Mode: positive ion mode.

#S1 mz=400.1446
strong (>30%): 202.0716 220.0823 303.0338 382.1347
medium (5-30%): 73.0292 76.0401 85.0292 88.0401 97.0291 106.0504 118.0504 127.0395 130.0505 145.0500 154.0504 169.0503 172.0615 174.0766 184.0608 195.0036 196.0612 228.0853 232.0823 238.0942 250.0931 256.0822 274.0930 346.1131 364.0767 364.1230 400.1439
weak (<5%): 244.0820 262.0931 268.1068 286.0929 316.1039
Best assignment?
C14H26NO12+; most likely C14H25NO12 as [M+H]+. No structure assigned. Confidence 0.98. RT 87 s.
Peaks: m/z 400.1439 C14H26NO12+ (precursor); m/z 316.1039 C13H18NO8+ loss of CH8O4; m/z 286.0929 C12H16NO7+ loss of C2H10O5; m/z 274.0930 C11H16NO7+ loss of C3H10O5; m/z 256.0822 C11H14NO6+ loss of C3H12O6; m/z 250.0931 C9H16NO7+ loss of C5H10O5; m/z 238.0942 C8H16NO7+ loss of C6H10O5; m/z 232.0823 C9H14NO6+ loss of C5H12O6; m/z 220.0823 C8H14NO6+ loss of C6H12O6; m/z 202.0716 C8H12NO5+ loss of C6H14O7; m/z 196.0612 C9H10NO4+; m/z 184.0608 C8H10NO4+; m/z 174.0766 C7H12NO4+; m/z 172.0615 C7H10NO4+; m/z 169.0503 C8H9O4+; m/z 154.0504 C7H8NO3+; m/z 145.0500 C6H9O4+; m/z 130.0505 C5H8NO3+; m/z 127.0395 C6H7O3+; m/z 118.0504 C4H8NO3+; m/z 106.0504 C3H8NO3+; m/z 97.0291 C5H5O2+; m/z 88.0401 C3H6NO2+; m/z 85.0292 C4H5O2+; m/z 76.0401 C2H6NO2+; m/z 73.0292 C3H5O2+

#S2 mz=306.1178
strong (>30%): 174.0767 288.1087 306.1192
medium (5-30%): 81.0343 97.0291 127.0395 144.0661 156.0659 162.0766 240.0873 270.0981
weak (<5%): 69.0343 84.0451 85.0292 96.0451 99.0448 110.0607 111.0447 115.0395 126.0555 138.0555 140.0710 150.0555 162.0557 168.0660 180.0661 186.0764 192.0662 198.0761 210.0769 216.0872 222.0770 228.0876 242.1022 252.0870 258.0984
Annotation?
Composition C12H20NO8+; not identified further. Confidence 1.00. RT 87 s.
Peaks: m/z 306.1192 C12H20NO8+ (precursor); m/z 288.1087 C12H18NO7+ loss of H2O; m/z 270.0981 C12H16NO6+ loss of 2 H2O; m/z 258.0984 C11H16NO6+ loss of CH4O2; m/z 252.0870 C12H14NO5+ loss of 3 H2O; m/z 240.0873 C11H14NO5+ loss of CH6O3; m/z 228.0876 C10H14NO5+ loss of C2H6O3; m/z 222.0770 C11H12NO4+ loss of CH8O4; m/z 216.0872 C9H14NO5+ loss of C3H6O3; m/z 210.0769 C10H12NO4+ loss of C2H8O4; m/z 198.0761 C9H12NO4+ loss of C3H8O4; m/z 192.0662 C10H10NO3+ loss of C2H10O5; m/z 186.0764 C8H12NO4+ loss of C4H8O4; m/z 180.0661 C9H10NO3+ loss of C3H10O5; m/z 174.0767 C7H12NO4+ loss of C5H8O4; m/z 168.0660 C8H10NO3+ loss of C4H10O5; m/z 162.0766 C6H12NO4+ loss of C6H8O4; m/z 162.0557 C9H8NO2+ loss of C3H12O6; m/z 156.0659 C7H10NO3+ loss of C5H10O5; m/z 150.0555 C8H8NO2+ loss of C4H12O6; m/z 144.0661 C6H10NO3+ loss of C6H10O5; m/z 140.0710 C7H10NO2+ loss of C5H10O6; m/z 138.0555 C7H8NO2+ loss of C5H12O6; m/z 127.0395 C6H7O3+ loss of C6H13NO5; m/z 126.0555 C6H8NO2+ loss of C6H12O6; m/z 115.0395 C5H7O3+ loss of C7H13NO5; m/z 111.0447 C6H7O2+ loss of C6H13NO6; m/z 110.0607 C6H8NO+ loss of C6H12O7; m/z 99.0448 C5H7O2+; m/z 97.0291 C5H5O2+; m/z 96.0451 C5H6NO+; m/z 85.0292 C4H5O2+; m/z 84.0451 C4H6NO+; m/z 81.0343 C5H5O+; m/z 69.0343 C4H5O+

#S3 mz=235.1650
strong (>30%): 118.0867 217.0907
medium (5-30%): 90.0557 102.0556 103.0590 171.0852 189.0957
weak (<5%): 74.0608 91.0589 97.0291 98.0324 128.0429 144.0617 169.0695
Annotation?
Composition C10H23N2O4+; not identified further. Confidence 0.97. RT 87 s.
Peaks: m/z 118.0867 C5H12NO2+ loss of C5H11NO2; m/z 102.0556 C4H8NO2+ loss of C6H15NO2; m/z 97.0291 C5H5O2+ loss of C5H18N2O2; m/z 90.0557 C3H8NO2+ loss of C7H15NO2

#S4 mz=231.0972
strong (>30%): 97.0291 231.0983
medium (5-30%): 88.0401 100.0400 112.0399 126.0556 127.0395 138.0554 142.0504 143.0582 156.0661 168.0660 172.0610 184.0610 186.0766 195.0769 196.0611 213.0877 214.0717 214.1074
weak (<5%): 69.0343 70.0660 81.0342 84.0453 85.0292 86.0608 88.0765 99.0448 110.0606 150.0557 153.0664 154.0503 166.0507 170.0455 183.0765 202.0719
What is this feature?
Composition C9H15N2O5+; not identified further. Confidence 0.99. RT 89 s.
Peaks: m/z 231.0983 C9H15N2O5+ (precursor); m/z 214.0717 C9H12NO5+ loss of NH3; m/z 213.0877 C9H13N2O4+ loss of H2O; m/z 202.0719 C8H12NO5+ loss of CH3N; m/z 196.0611 C9H10NO4+ loss of H2O + NH3; m/z 195.0769 C9H11N2O3+ loss of 2 H2O; m/z 186.0766 C8H12NO4+ loss of CH3NO; m/z 184.0610 C8H10NO4+ loss of CH5NO; m/z 183.0765 C8H11N2O3+ loss of CH4O2; m/z 172.0610 C7H10NO4+ loss of C2H5NO; m/z 170.0455 C7H8NO4+ loss of C2H7NO; m/z 168.0660 C8H10NO3+ loss of CH5NO2; m/z 166.0507 C8H8NO3+ loss of CH7NO2; m/z 156.0661 C7H10NO3+ loss of C2H5NO2; m/z 154.0503 C7H8NO3+ loss of C2H7NO2; m/z 153.0664 C7H9N2O2+ loss of C2H6O3; m/z 150.0557 C8H8NO2+ loss of CH7NO3; m/z 142.0504 C6H8NO3+ loss of C3H7NO2; m/z 138.0554 C7H8NO2+ loss of C2H7NO3; m/z 127.0395 C6H7O3+ loss of C3H8N2O2; m/z 126.0556 C6H8NO2+ loss of C3H7NO3; m/z 112.0399 C5H6NO2+ loss of C4H9NO3; m/z 110.0606 C6H8NO+ loss of C3H7NO4; m/z 100.0400 C4H6NO2+ loss of C5H9NO3; m/z 99.0448 C5H7O2+ loss of C4H8N2O3; m/z 97.0291 C5H5O2+ loss of C4H10N2O3; m/z 88.0765 C4H10NO+ loss of C5H5NO4; m/z 88.0401 C3H6NO2+ loss of C6H9NO3; m/z 86.0608 C4H8NO+ loss of C5H7NO4; m/z 85.0292 C4H5O2+ loss of C5H10N2O3; m/z 84.0453 C4H6NO+ loss of C5H9NO4; m/z 81.0342 C5H5O+ loss of C4H10N2O4; m/z 70.0660 C4H8N+ loss of C5H7NO5; m/z 69.0343 C4H5O+ loss of C5H10N2O4

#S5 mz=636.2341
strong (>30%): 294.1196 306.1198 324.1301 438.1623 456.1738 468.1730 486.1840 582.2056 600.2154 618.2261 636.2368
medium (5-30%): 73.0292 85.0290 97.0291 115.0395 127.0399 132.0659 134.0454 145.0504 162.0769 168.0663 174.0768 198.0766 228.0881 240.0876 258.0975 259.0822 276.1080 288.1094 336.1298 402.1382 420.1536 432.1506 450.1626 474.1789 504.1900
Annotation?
C23H42NO19+; most likely C23H41NO19 as [M+H]+. No structure assigned. Confidence 0.98. RT 88 s.
Peaks: m/z 636.2368 C23H42NO19+ (precursor); m/z 618.2261 C23H40NO18+ loss of H2O; m/z 600.2154 C23H38NO17+ loss of 2 H2O; m/z 582.2056 C23H36NO16+ loss of 3 H2O; m/z 486.1840 C18H32NO14+ loss of C5H10O5; m/z 468.1730 C18H30NO13+ loss of C5H12O6; m/z 456.1738 C17H30NO13+ loss of C6H12O6; m/z 438.1623 C17H28NO12+ loss of C6H14O7; m/z 336.1298 C13H22NO9+; m/z 324.1301 C12H22NO9+; m/z 306.1198 C12H20NO8+; m/z 294.1196 C11H20NO8+; m/z 288.1094 C12H18NO7+; m/z 259.0822 C11H15O7+; m/z 258.0975 C11H16NO6+; m/z 240.0876 C11H14NO5+; m/z 228.0881 C10H14NO5+; m/z 198.0766 C9H12NO4+; m/z 174.0768 C7H12NO4+; m/z 168.0663 C8H10NO3+; m/z 162.0769 C6H12NO4+; m/z 145.0504 C6H9O4+; m/z 134.0454 C4H8NO4+; m/z 132.0659 C5H10NO3+; m/z 127.0399 C6H7O3+; m/z 115.0395 C5H7O3+; m/z 97.0291 C5H5O2+; m/z 85.0290 C4H5O2+; m/z 73.0292 C3H5O2+

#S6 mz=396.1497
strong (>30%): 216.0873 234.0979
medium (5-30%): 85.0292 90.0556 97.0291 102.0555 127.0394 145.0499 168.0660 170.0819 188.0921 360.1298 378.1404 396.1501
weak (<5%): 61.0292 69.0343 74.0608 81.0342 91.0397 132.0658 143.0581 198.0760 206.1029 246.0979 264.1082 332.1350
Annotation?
Composition C15H26NO11+; not identified further. Confidence 1.00. RT 90 s.
Peaks: m/z 396.1501 C15H26NO11+ (precursor); m/z 378.1404 C15H24NO10+ loss of H2O; m/z 360.1298 C15H22NO9+ loss of 2 H2O; m/z 234.0979 C9H16NO6+ loss of C6H10O5; m/z 216.0873 C9H14NO5+ loss of C6H12O6; m/z 206.1029 C8H16NO5+ loss of C7H10O6; m/z 188.0921 C8H14NO4+; m/z 170.0819 C8H12NO3+; m/z 168.0660 C8H10NO3+; m/z 145.0499 C6H9O4+; m/z 127.0394 C6H7O3+; m/z 102.0555 C4H8NO2+; m/z 97.0291 C5H5O2+; m/z 90.0556 C3H8NO2+; m/z 85.0292 C4H5O2+

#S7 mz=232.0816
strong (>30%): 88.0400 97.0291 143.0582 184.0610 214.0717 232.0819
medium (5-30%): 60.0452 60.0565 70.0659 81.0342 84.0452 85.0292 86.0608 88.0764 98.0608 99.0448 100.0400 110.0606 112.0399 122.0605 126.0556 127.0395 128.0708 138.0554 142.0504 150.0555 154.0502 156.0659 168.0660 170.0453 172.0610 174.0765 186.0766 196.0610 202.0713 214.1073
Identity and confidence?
Composition C9H14NO6+; not identified further. Confidence 1.00. RT 87 s.
Peaks: m/z 232.0819 C9H14NO6+ (precursor); m/z 214.0717 C9H12NO5+ loss of H2O; m/z 202.0713 C8H12NO5+ loss of CH2O; m/z 196.0610 C9H10NO4+ loss of 2 H2O; m/z 186.0766 C8H12NO4+ loss of CH2O2; m/z 184.0610 C8H10NO4+ loss of CH4O2; m/z 174.0765 C7H12NO4+ loss of C2H2O2; m/z 172.0610 C7H10NO4+ loss of C2H4O2; m/z 170.0453 C7H8NO4+ loss of C2H6O2; m/z 168.0660 C8H10NO3+ loss of CH2O2 + H2O; m/z 156.0659 C7H10NO3+ loss of C2H4O3; m/z 154.0502 C7H8NO3+ loss of C2H6O3; m/z 150.0555 C8H8NO2+ loss of CH6O4; m/z 142.0504 C6H8NO3+ loss of C3H6O3; m/z 138.0554 C7H8NO2+ loss of C2H6O4; m/z 128.0708 C6H10NO2+ loss of C3H4O4; m/z 127.0395 C6H7O3+ loss of C3H7NO3; m/z 126.0556 C6H8NO2+ loss of C3H6O4; m/z 122.0605 C7H8NO+ loss of C2H6O5; m/z 112.0399 C5H6NO2+ loss of C4H8O4; m/z 110.0606 C6H8NO+ loss of C3H6O5; m/z 100.0400 C4H6NO2+ loss of C5H8O4; m/z 99.0448 C5H7O2+ loss of C4H7NO4; m/z 98.0608 C5H8NO+ loss of C4H6O5; m/z 97.0291 C5H5O2+ loss of C4H9NO4; m/z 88.0764 C4H10NO+ loss of C5H4O5; m/z 88.0400 C3H6NO2+ loss of C6H8O4; m/z 86.0608 C4H8NO+ loss of C5H6O5; m/z 85.0292 C4H5O2+ loss of C5H9NO4; m/z 84.0452 C4H6NO+ loss of C5H8O5; m/z 81.0342 C5H5O+ loss of C4H9NO5; m/z 70.0659 C4H8N+ loss of C5H6O6; m/z 60.0452 C2H6NO+ loss of C7H8O5

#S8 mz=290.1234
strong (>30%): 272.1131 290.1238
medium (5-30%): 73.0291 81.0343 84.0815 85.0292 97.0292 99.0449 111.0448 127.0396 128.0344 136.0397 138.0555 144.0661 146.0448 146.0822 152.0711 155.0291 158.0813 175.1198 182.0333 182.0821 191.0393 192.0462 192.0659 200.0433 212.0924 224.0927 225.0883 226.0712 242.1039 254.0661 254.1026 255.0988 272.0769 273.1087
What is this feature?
Composition C12H20NO7+; not identified further. Another ion of the same compound would help confirm this. Confidence 0.95. RT 90 s.
Peaks: m/z 290.1238 C12H20NO7+ (precursor); m/z 272.1131 C12H18NO6+ loss of H2O; m/z 254.1026 C12H16NO5+ loss of 2 H2O; m/z 242.1039 C11H16NO5+ loss of CH4O2; m/z 226.0712 C10H12NO5+ loss of C2H8O2; m/z 224.0927 C11H14NO4+ loss of CH6O3; m/z 212.0924 C10H14NO4+ loss of C2H6O3; m/z 192.0659 C10H10NO3+ loss of C2H10O4; m/z 182.0821 C9H12NO3+ loss of C3H8O4; m/z 158.0813 C7H12NO3+ loss of C5H8O4; m/z 152.0711 C8H10NO2+ loss of C4H10O5; m/z 146.0822 C6H12NO3+ loss of C6H8O4; m/z 146.0448 C5H8NO4+ loss of C7H12O3; m/z 144.0661 C6H10NO3+ loss of C6H10O4; m/z 138.0555 C7H8NO2+ loss of C5H12O5; m/z 136.0397 C7H6NO2+ loss of C5H14O5; m/z 128.0344 C5H6NO3+ loss of C7H14O4; m/z 127.0396 C6H7O3+ loss of C6H13NO4; m/z 111.0448 C6H7O2+ loss of C6H13NO5; m/z 99.0449 C5H7O2+ loss of C7H13NO5; m/z 97.0292 C5H5O2+ loss of C7H15NO5; m/z 85.0292 C4H5O2+; m/z 84.0815 C5H10N+; m/z 81.0343 C5H5O+; m/z 73.0291 C3H5O2+

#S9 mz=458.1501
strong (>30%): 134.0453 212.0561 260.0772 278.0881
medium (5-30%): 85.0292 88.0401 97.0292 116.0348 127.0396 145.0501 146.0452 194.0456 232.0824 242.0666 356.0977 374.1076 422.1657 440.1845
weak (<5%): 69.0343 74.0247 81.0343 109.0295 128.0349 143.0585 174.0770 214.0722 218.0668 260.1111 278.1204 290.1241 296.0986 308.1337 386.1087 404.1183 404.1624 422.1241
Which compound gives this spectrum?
C16H28NO14+; most likely C16H27NO14 as [M+H]+. No structure assigned. Confidence 1.00. RT 88 s.
Peaks: m/z 290.1241 C12H20NO7+ loss of C4H8O7; m/z 278.0881 C10H16NO8+ loss of C6H12O6; m/z 260.0772 C10H14NO7+ loss of C6H14O7; m/z 242.0666 C10H12NO6+; m/z 232.0824 C9H14NO6+; m/z 212.0561 C9H10NO5+; m/z 194.0456 C9H8NO4+; m/z 146.0452 C5H8NO4+; m/z 145.0501 C6H9O4+; m/z 134.0453 C4H8NO4+; m/z 127.0396 C6H7O3+; m/z 116.0348 C4H6NO3+; m/z 97.0292 C5H5O2+; m/z 88.0401 C3H6NO2+; m/z 85.0292 C4H5O2+

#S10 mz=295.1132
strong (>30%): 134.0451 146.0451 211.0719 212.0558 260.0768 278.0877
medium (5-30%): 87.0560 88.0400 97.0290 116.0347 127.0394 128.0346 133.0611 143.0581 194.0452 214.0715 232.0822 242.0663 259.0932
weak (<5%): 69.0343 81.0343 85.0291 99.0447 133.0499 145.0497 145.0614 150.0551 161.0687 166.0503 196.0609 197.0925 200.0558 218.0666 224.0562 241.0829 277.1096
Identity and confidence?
C10H19N2O8+; most likely C10H18N2O8 as [M+H]+. No structure assigned. Confidence 0.97. RT 87 s.
Peaks: m/z 278.0877 C10H16NO8+ loss of NH3; m/z 260.0768 C10H14NO7+ loss of H2O + NH3; m/z 259.0932 C10H15N2O6+ loss of 2 H2O; m/z 242.0663 C10H12NO6+ loss of 2 H2O + NH3; m/z 232.0822 C9H14NO6+ loss of CH5NO2; m/z 214.0715 C9H12NO5+ loss of CH7NO3; m/z 212.0558 C9H10NO5+ loss of CH9NO3; m/z 211.0719 C9H11N2O4+ loss of CH8O4; m/z 200.0558 C8H10NO5+ loss of C2H9NO3; m/z 194.0452 C9H8NO4+ loss of CH11NO4; m/z 146.0451 C5H8NO4+ loss of C5H11NO4; m/z 145.0614 C5H9N2O3+ loss of C5H10O5; m/z 134.0451 C4H8NO4+ loss of C6H11NO4; m/z 133.0611 C4H9N2O3+ loss of C6H10O5; m/z 128.0346 C5H6NO3+ loss of C5H13NO5; m/z 127.0394 C6H7O3+ loss of C4H12N2O5; m/z 116.0347 C4H6NO3+ loss of C6H13NO5; m/z 97.0290 C5H5O2+ loss of C5H14N2O6; m/z 88.0400 C3H6NO2+; m/z 87.0560 C3H7N2O+
Chance of each structure for C10H18N2O8 [M+H]+: Fructose-asparagine, NC(=O)CC(NCC(=O)C(O)C(O)C(O)CO)C(=O)O 11%; something else 89%

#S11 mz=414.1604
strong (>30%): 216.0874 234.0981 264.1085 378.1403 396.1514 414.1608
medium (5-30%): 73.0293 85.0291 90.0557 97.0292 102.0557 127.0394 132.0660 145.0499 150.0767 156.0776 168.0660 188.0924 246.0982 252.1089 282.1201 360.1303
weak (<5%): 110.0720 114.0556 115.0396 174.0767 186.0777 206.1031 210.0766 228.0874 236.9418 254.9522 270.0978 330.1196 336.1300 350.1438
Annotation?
C15H28NO12+; most likely C15H27NO12 as [M+H]+. No structure assigned. Confidence 0.97. RT 87 s.
Peaks: m/z 414.1608 C15H28NO12+ (precursor); m/z 396.1514 C15H26NO11+ loss of H2O; m/z 378.1403 C15H24NO10+ loss of 2 H2O; m/z 360.1303 C15H22NO9+ loss of 3 H2O; m/z 336.1300 C13H22NO9+ loss of C2H6O3; m/z 330.1196 C14H20NO8+ loss of CH8O4; m/z 282.1201 C10H20NO8+ loss of C5H8O4; m/z 270.0978 C12H16NO6+ loss of C3H12O6; m/z 264.1085 C10H18NO7+ loss of C5H10O5; m/z 252.1089 C9H18NO7+ loss of C6H10O5; m/z 246.0982 C10H16NO6+ loss of C5H12O6; m/z 234.0981 C9H16NO6+ loss of C6H12O6; m/z 216.0874 C9H14NO5+ loss of C6H14O7; m/z 188.0924 C8H14NO4+; m/z 168.0660 C8H10NO3+; m/z 150.0767 C5H12NO4+; m/z 145.0499 C6H9O4+; m/z 132.0660 C5H10NO3+; m/z 127.0394 C6H7O3+; m/z 115.0396 C5H7O3+; m/z 102.0557 C4H8NO2+; m/z 97.0292 C5H5O2+; m/z 90.0557 C3H8NO2+; m/z 85.0291 C4H5O2+; m/z 73.0293 C3H5O2+

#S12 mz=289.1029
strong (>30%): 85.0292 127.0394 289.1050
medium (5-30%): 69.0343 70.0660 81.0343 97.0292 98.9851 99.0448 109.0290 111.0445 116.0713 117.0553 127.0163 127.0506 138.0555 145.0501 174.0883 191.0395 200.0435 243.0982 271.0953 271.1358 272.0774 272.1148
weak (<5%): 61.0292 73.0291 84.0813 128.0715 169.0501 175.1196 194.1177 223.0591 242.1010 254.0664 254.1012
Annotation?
C11H17N2O7+; most likely C11H16N2O7 as [M+H]+. No structure assigned. Confidence 0.83. RT 90 s.
Peaks: m/z 289.1050 C11H17N2O7+ (precursor); m/z 272.0774 C11H14NO7+ loss of NH3; m/z 254.0664 C11H12NO6+ loss of H2O + NH3; m/z 243.0982 C10H15N2O5+ loss of CH2O2; m/z 200.0435 C7H8N2O5+•; m/z 169.0501 C8H9O4+ loss of C3H8N2O3; m/z 145.0501 C6H9O4+ loss of C5H8N2O3; m/z 138.0555 C7H8NO2+ loss of C4H9NO5; m/z 128.0715 C6H10NO2+ loss of C5H7NO5; m/z 127.0506 C5H7N2O2+ loss of C6H10O5; m/z 127.0394 C6H7O3+ loss of C5H10N2O4; m/z 117.0553 C5H9O3+ loss of C6H8N2O4; m/z 116.0713 C5H10NO2+ loss of C6H7NO5; m/z 111.0445 C6H7O2+ loss of C5H10N2O5; m/z 109.0290 C6H5O2+ loss of C5H12N2O5; m/z 99.0448 C5H7O2+ loss of C6H10N2O5; m/z 97.0292 C5H5O2+ loss of C6H12N2O5; m/z 85.0292 C4H5O2+; m/z 84.0813 C5H10N+; m/z 81.0343 C5H5O+; m/z 73.0291 C3H5O2+; m/z 70.0660 C4H8N+; m/z 69.0343 C4H5O+; m/z 61.0292 C2H5O2+
Chance of each structure for C11H16N2O7 [M+H]+: Cc1cn(C2OC(C(O)CO)C(O)C2O)c(=O)[nH]c1=O 5%; Cc1cn(C2OC(CO)C(O)C2(O)CO)c(=O)[nH]c1=O 3%; Cc1cn(C2OC(CO)C(O)C(O)C2O)c(=O)[nH]c1=O 3%; something else 89%

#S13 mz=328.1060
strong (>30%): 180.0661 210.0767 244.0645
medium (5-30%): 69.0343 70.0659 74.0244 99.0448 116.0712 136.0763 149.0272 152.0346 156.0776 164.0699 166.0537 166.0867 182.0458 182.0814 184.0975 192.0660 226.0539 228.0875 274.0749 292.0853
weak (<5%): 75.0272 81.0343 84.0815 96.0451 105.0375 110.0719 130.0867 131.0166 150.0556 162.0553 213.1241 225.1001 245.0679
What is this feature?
C11H22NO8S+; most likely C11H21NO8S as [M+H]+. No structure assigned. Confidence 0.92. RT 89 s.
Peaks: m/z 292.0853 C11H18NO6S+ loss of 2 H2O; m/z 274.0749 C11H16NO5S+ loss of 3 H2O; m/z 244.0645 C10H14NO4S+ loss of CH8O4; m/z 228.0875 C10H14NO5+ loss of CH8O3S; m/z 226.0539 C10H12NO3S+ loss of CH10O5; m/z 210.0767 C10H12NO4+ loss of CH10O4S; m/z 192.0660 C10H10NO3+ loss of CH12O5S; m/z 184.0975 C9H14NO3+ loss of C2H8O5S; m/z 182.0814 C9H12NO3+ loss of C2H10O5S; m/z 182.0458 C8H8NO4+ loss of C3H14O4S; m/z 180.0661 C9H10NO3+ loss of C2H12O5S; m/z 166.0867 C9H12NO2+ loss of C2H10O6S; m/z 166.0537 C5H12NO3S+ loss of C6H10O5; m/z 152.0346 C7H6NO3+ loss of C4H16O5S; m/z 149.0272 C5H9O3S+ loss of C6H13NO5; m/z 136.0763 C8H10NO+ loss of C3H12O7S; m/z 131.0166 C5H7O2S+ loss of C6H15NO6; m/z 116.0712 C5H10NO2+; m/z 99.0448 C5H7O2+; m/z 84.0815 C5H10N+; m/z 81.0343 C5H5O+; m/z 75.0272 C3H7S+; m/z 74.0244 C2H4NO2+; m/z 70.0659 C4H8N+; m/z 69.0343 C4H5O+
Chance of each structure for C11H21NO8S [M+H]+: CS(=O)CCC(NCC(=O)C(O)C(O)C(O)CO)C(=O)O (in silico) 13%; something else 87%

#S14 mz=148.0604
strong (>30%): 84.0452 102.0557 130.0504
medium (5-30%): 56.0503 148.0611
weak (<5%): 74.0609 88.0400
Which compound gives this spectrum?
Neutral formula C5H9NO4 ([M+H]+); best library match glutamic acid, SMILES NC(CCC(=O)O)C(=O)O. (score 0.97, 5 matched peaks). RT 87 s.
Peaks: m/z 148.0611 C5H10NO4+ (precursor); m/z 130.0504 C5H8NO3+ loss of H2O; m/z 102.0557 C4H8NO2+ loss of CH2O2; m/z 84.0452 C4H6NO+ loss of CH2O2 + H2O; m/z 56.0503 C3H6N+ loss of C2H4O4

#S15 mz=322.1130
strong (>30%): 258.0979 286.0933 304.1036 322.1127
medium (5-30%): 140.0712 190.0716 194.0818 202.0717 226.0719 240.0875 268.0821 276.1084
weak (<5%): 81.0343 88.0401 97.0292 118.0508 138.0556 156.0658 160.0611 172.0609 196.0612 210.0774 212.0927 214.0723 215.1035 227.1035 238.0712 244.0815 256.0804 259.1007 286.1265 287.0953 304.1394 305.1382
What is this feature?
C12H20NO9+; most likely C12H19NO9 as [M+H]+. No structure assigned. Confidence 0.84. RT 88 s.
Peaks: m/z 322.1127 C12H20NO9+ (precursor); m/z 304.1036 C12H18NO8+ loss of H2O; m/z 286.0933 C12H16NO7+ loss of 2 H2O; m/z 276.1084 C11H18NO7+ loss of CH2O2; m/z 268.0821 C12H14NO6+ loss of 3 H2O; m/z 258.0979 C11H16NO6+ loss of CH2O2 + H2O; m/z 240.0875 C11H14NO5+ loss of CH6O4; m/z 226.0719 C10H12NO5+ loss of C2H8O4; m/z 202.0717 C8H12NO5+ loss of C4H8O4; m/z 194.0818 C10H12NO3+ loss of C2H8O6; m/z 190.0716 C7H12NO5+ loss of C5H8O4; m/z 172.0609 C7H10NO4+ loss of C5H10O5; m/z 140.0712 C7H10NO2+ loss of C5H10O7

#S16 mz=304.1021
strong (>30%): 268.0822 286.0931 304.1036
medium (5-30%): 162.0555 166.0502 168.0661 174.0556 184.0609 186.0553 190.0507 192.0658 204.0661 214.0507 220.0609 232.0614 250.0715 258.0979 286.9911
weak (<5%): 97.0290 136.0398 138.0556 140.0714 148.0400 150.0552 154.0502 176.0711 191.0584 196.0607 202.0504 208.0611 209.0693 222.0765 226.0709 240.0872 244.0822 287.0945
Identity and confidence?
Composition C12H18NO8+; not identified further. Confidence 1.00. RT 86 s.
Peaks: m/z 304.1036 C12H18NO8+ (precursor); m/z 286.0931 C12H16NO7+ loss of H2O; m/z 268.0822 C12H14NO6+ loss of 2 H2O; m/z 258.0979 C11H16NO6+ loss of CH2O2; m/z 250.0715 C12H12NO5+ loss of 3 H2O; m/z 240.0872 C11H14NO5+ loss of CH2O2 + H2O; m/z 232.0614 C12H10NO4+ loss of H8O4; m/z 222.0765 C11H12NO4+ loss of CH6O4; m/z 220.0609 C11H10NO4+ loss of CH8O4; m/z 214.0507 C12H8NO3+ loss of H10O5; m/z 208.0611 C10H10NO4+ loss of C2H8O4; m/z 204.0661 C11H10NO3+ loss of CH8O5; m/z 202.0504 C11H8NO3+ loss of CH10O5; m/z 192.0658 C10H10NO3+ loss of C2H8O5; m/z 190.0507 C10H8NO3+ loss of C2H10O5; m/z 186.0553 C11H8NO2+ loss of CH10O6; m/z 184.0609 C8H10NO4+ loss of C4H8O4; m/z 174.0556 C10H8NO2+ loss of C2H10O6; m/z 168.0661 C8H10NO3+ loss of C4H8O5; m/z 166.0502 C8H8NO3+ loss of C4H10O5; m/z 162.0555 C9H8NO2+ loss of C3H10O6; m/z 154.0502 C7H8NO3+ loss of C5H10O5; m/z 150.0552 C8H8NO2+ loss of C4H10O6; m/z 148.0400 C8H6NO2+ loss of C4H12O6

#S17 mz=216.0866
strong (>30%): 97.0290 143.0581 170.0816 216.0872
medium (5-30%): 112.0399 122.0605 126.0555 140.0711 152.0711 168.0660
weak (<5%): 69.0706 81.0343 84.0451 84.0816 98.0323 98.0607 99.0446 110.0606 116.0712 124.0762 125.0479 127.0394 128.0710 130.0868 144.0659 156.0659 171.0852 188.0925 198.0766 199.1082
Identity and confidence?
Composition C9H14NO5+; not identified further. Confidence 0.98. RT 86 s.
Peaks: m/z 216.0872 C9H14NO5+ (precursor); m/z 198.0766 C9H12NO4+ loss of H2O; m/z 170.0816 C8H12NO3+ loss of CH2O2; m/z 168.0660 C8H10NO3+ loss of CH4O2; m/z 152.0711 C8H10NO2+ loss of CH2O2 + H2O; m/z 144.0659 C6H10NO3+ loss of C3H4O2; m/z 140.0711 C7H10NO2+ loss of C2H4O3; m/z 130.0868 C6H12NO2+ loss of C3H2O3; m/z 126.0555 C6H8NO2+ loss of C3H6O3; m/z 124.0762 C7H10NO+ loss of C2H4O4; m/z 122.0605 C7H8NO+ loss of C2H6O4; m/z 112.0399 C5H6NO2+ loss of C4H8O3; m/z 98.0607 C5H8NO+ loss of C4H6O4; m/z 97.0290 C5H5O2+ loss of C4H9NO3; m/z 84.0816 C5H10N+ loss of C4H4O5

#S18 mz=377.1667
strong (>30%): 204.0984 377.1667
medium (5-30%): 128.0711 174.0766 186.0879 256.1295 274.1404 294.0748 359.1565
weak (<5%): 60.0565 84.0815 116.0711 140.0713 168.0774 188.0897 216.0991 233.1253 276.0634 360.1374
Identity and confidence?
C14H25N4O8+; most likely C14H24N4O8 as [M+H]+. No structure assigned. Confidence 0.91. RT 87 s.
Peaks: m/z 377.1667 C14H25N4O8+ (precursor); m/z 274.1404 C11H20N3O5+ loss of C3H5NO3; m/z 256.1295 C11H18N3O4+ loss of C3H7NO4; m/z 233.1253 C8H17N4O4+ loss of C6H8O4; m/z 216.0991 C8H14N3O4+ loss of C6H11NO4; m/z 204.0984 C7H14N3O4+ loss of C7H11NO4; m/z 186.0879 C7H12N3O3+ loss of C7H13NO5; m/z 174.0766 C7H12NO4+; m/z 128.0711 C6H10NO2+

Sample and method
Source given for the study: cereal vinegar sediment (food)
Mass spectrometer: Q Exactive HF-X
Material: cereal vinegar sediment
Method: positive mode, HSS T3, Q Exactive HF-X
Extract: 80% methanol
Dataset: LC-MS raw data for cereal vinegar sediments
